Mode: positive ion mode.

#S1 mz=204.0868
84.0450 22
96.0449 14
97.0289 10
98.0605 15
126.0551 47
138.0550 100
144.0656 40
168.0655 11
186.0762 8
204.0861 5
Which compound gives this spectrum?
The ion is C8H14NO5+. Class: Organooxygen compounds. May be an in-source fragment. Retention 0.7 min.
Peak assignments: m/z 84.0450 C4H6NO+ loss of C4H8O4; m/z 96.0449 C5H6NO+ loss of C3H8O4; m/z 97.0289 C5H5O2+ loss of C3H9NO3; m/z 98.0605 C5H8NO+ loss of C3H6O4; m/z 126.0551 C6H8NO2+ loss of C2H6O3; m/z 138.0550 C7H8NO2+ loss of CH6O3; m/z 144.0656 C6H10NO3+ loss of C2H4O2; m/z 168.0655 C8H10NO3+ loss of 2 H2O; m/z 186.0762 C8H12NO4+ loss of H2O; m/z 204.0861 C8H14NO5+ precursor

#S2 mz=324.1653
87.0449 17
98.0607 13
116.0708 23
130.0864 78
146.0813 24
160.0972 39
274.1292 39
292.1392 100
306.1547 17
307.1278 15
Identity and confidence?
The ion is C13H26NO8+. Retention 0.7 min.
Peak assignments: m/z 87.0449 C4H7O2+; m/z 98.0607 C5H8NO+; m/z 116.0708 C5H10NO2+; m/z 130.0864 C6H12NO2+ loss of C7H14O6; m/z 146.0813 C6H12NO3+ loss of C7H14O5; m/z 160.0972 C7H14NO3+ loss of C6H12O5; m/z 274.1292 C12H20NO6+ loss of CH6O2; m/z 292.1392 C12H22NO7+ loss of CH4O; m/z 306.1547 C13H24NO7+ loss of H2O

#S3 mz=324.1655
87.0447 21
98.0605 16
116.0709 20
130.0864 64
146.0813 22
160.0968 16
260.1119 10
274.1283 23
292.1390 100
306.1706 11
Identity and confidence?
Ion C13H26NO8+, likely [M+H]+ of C13H25NO8; structure open. Class: Organooxygen compounds. Retention 0.6 min.
Peak assignments: m/z 87.0447 C4H7O2+; m/z 98.0605 C5H8NO+; m/z 116.0709 C5H10NO2+; m/z 130.0864 C6H12NO2+ loss of C7H14O6; m/z 146.0813 C6H12NO3+ loss of C7H14O5; m/z 160.0968 C7H14NO3+ loss of C6H12O5; m/z 274.1283 C12H20NO6+ loss of CH6O2; m/z 292.1390 C12H22NO7+ loss of CH4O

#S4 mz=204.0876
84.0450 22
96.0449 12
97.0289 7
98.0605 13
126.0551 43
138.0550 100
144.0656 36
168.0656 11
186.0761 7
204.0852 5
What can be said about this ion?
The ion is C8H14NO5+. Retention 0.6 min.
Peak assignments: m/z 84.0450 C4H6NO+ loss of C4H8O4; m/z 96.0449 C5H6NO+ loss of C3H8O4; m/z 97.0289 C5H5O2+ loss of C3H9NO3; m/z 98.0605 C5H8NO+ loss of C3H6O4; m/z 126.0551 C6H8NO2+ loss of C2H6O3; m/z 138.0550 C7H8NO2+ loss of CH6O3; m/z 144.0656 C6H10NO3+ loss of C2H4O2; m/z 168.0656 C8H10NO3+ loss of 2 H2O; m/z 186.0761 C8H12NO4+ loss of H2O; m/z 204.0852 C8H14NO5+ precursor

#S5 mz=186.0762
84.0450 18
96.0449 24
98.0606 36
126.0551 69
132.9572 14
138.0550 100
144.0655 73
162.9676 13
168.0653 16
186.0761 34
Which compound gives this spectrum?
The ion is C8H12NO4+. May be an in-source fragment. Retention 0.8 min.
Peak assignments: m/z 84.0450 C4H6NO+ loss of C4H6O3; m/z 96.0449 C5H6NO+ loss of C3H6O3; m/z 98.0606 C5H8NO+ loss of C3H4O3; m/z 126.0551 C6H8NO2+ loss of C2H4O2; m/z 138.0550 C7H8NO2+ loss of CH4O2; m/z 144.0655 C6H10NO3+ loss of C2H2O; m/z 168.0653 C8H10NO3+ loss of H2O; m/z 186.0761 C8H12NO4+ precursor

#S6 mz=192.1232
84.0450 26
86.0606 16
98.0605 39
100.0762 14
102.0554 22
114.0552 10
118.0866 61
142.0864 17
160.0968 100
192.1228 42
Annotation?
The ion is C8H18NO4+. Retention 0.7 min.
Peak assignments: m/z 84.0450 C4H6NO+ loss of C4H12O3; m/z 86.0606 C4H8NO+ loss of C4H10O3; m/z 98.0605 C5H8NO+ loss of C3H10O3; m/z 100.0762 C5H10NO+ loss of C3H8O3; m/z 102.0554 C4H8NO2+ loss of C4H10O2; m/z 114.0552 C5H8NO2+ loss of C3H10O2; m/z 118.0866 C5H12NO2+ loss of C3H6O2; m/z 142.0864 C7H12NO2+ loss of CH6O2; m/z 160.0968 C7H14NO3+ loss of CH4O; m/z 192.1228 C8H18NO4+ precursor

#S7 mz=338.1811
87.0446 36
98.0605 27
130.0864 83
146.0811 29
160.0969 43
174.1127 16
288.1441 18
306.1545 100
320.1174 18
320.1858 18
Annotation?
Ion C14H28NO8+, likely [M+H]+ of C14H27NO8; structure open. Retention 0.6 min.
Peak assignments: m/z 87.0446 C4H7O2+; m/z 98.0605 C5H8NO+; m/z 130.0864 C6H12NO2+; m/z 146.0811 C6H12NO3+ loss of C8H16O5; m/z 160.0969 C7H14NO3+ loss of C7H14O5; m/z 174.1127 C8H16NO3+ loss of C6H12O5; m/z 288.1441 C13H22NO6+ loss of CH6O2; m/z 306.1545 C13H24NO7+ loss of CH4O

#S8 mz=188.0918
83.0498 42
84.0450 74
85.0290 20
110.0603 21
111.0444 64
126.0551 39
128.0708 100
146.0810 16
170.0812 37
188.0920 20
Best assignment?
The ion is C8H14NO4+. Retention 0.8 min.
Peak assignments: m/z 83.0498 C5H7O+ loss of C3H7NO3; m/z 84.0450 C4H6NO+ loss of C4H8O3; m/z 85.0290 C4H5O2+ loss of C4H9NO2; m/z 110.0603 C6H8NO+ loss of C2H6O3; m/z 111.0444 C6H7O2+ loss of C2H7NO2; m/z 126.0551 C6H8NO2+ loss of C2H6O2; m/z 128.0708 C6H10NO2+ loss of C2H4O2; m/z 146.0810 C6H12NO3+ loss of C2H2O; m/z 170.0812 C8H12NO3+ loss of H2O; m/z 188.0920 C8H14NO4+ precursor

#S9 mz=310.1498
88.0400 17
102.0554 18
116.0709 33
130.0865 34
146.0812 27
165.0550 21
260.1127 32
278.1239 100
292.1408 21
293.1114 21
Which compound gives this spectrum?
The ion is C12H24NO8+. Retention 0.7 min.
Peak assignments: m/z 88.0400 C3H6NO2+; m/z 102.0554 C4H8NO2+; m/z 116.0709 C5H10NO2+ loss of C7H14O6; m/z 130.0865 C6H12NO2+ loss of C6H12O6; m/z 146.0812 C6H12NO3+ loss of C6H12O5; m/z 165.0550 C9H9O3+ loss of C3H15NO5; m/z 260.1127 C11H18NO6+ loss of CH6O2; m/z 278.1239 C11H20NO7+ loss of CH4O; m/z 292.1408 C12H22NO7+ loss of H2O

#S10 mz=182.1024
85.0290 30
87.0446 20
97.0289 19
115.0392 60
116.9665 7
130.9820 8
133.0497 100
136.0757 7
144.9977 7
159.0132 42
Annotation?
Ion C6H16NO5+, likely [M+NH4]+ of C6H12O5; structure open. Class: Organooxygen compounds. Retention 0.8 min.
Ranked candidates for C6H12O5 [M+NH4]+: Methyl alpha-arabinofuranoside, COC1OC(CO)C(O)C1O, p=0.23; COC1OCC(O)C(O)C1O, p=0.21; 2-(hydroxymethyl)-2-methoxyoxolane-3,4-diol, COC1(CO)OCC(O)C1O, p=0.03; 4-(hydroxymethyl)-2-methoxyoxolane-3,4-diol, COC1OCC(O)(CO)C1O (in silico), p=0.03; none of these, p=0.50
Peak assignments: m/z 85.0290 C4H5O2+ loss of C2H11NO3; m/z 87.0446 C4H7O2+ loss of C2H9NO3; m/z 97.0289 C5H5O2+ loss of CH11NO3; m/z 115.0392 C5H7O3+ loss of CH9NO2; m/z 133.0497 C5H9O4+ loss of CH7NO

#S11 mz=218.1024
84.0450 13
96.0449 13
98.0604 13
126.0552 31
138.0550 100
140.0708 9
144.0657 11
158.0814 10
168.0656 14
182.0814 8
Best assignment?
The ion is C9H16NO5+. Retention 0.8 min.
Peak assignments: m/z 84.0450 C4H6NO+ loss of C5H10O4; m/z 96.0449 C5H6NO+ loss of C4H10O4; m/z 98.0604 C5H8NO+ loss of C4H8O4; m/z 126.0552 C6H8NO2+ loss of C3H8O3; m/z 138.0550 C7H8NO2+ loss of C2H8O3; m/z 140.0708 C7H10NO2+ loss of C2H6O3; m/z 144.0657 C6H10NO3+ loss of C3H6O2; m/z 158.0814 C7H12NO3+ loss of C2H4O2; m/z 168.0656 C8H10NO3+ loss of CH6O2; m/z 182.0814 C9H12NO3+ loss of 2 H2O

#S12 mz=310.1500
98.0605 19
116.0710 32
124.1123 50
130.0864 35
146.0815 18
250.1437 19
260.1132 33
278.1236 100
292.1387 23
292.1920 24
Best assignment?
Ion formula probably C12H24NO8+. Retention 0.6 min.
Peak assignments: m/z 98.0605 C5H8NO+; m/z 116.0710 C5H10NO2+ loss of C7H14O6; m/z 124.1123 C8H14N+ loss of C4H10O8; m/z 130.0864 C6H12NO2+ loss of C6H12O6; m/z 146.0815 C6H12NO3+ loss of C6H12O5; m/z 260.1132 C11H18NO6+ loss of CH6O2; m/z 278.1236 C11H20NO7+ loss of CH4O; m/z 292.1387 C12H22NO7+ loss of H2O

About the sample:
Source given for the study: environmental samples
Mass spectrometer: Q Exactive
Preparation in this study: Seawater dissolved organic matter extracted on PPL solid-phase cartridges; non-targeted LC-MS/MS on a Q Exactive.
Extract: PPL solid-phase extraction
Material: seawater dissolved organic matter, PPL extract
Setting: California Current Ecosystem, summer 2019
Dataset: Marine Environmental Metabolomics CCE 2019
